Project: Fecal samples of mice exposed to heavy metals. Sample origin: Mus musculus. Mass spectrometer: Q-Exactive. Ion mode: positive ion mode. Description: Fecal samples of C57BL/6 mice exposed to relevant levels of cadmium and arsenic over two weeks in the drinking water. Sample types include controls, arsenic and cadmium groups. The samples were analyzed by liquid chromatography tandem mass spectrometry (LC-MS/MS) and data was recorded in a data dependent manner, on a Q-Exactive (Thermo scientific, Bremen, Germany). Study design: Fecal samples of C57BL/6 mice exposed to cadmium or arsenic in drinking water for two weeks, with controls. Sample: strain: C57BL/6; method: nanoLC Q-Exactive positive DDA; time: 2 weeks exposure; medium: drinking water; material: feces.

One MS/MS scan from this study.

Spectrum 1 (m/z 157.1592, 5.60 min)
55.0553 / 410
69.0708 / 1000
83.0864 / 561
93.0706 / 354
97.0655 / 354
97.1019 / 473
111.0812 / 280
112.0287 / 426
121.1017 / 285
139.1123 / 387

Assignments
1 (157.1592): Ion C10H21O+, likely [M+H]+ of C10H20O; structure open.
Fragment ions: m/z 55.0553 C4H7+ | m/z 69.0708 C5H9+ | m/z 83.0864 C6H11+ | m/z 97.1019 C7H13+
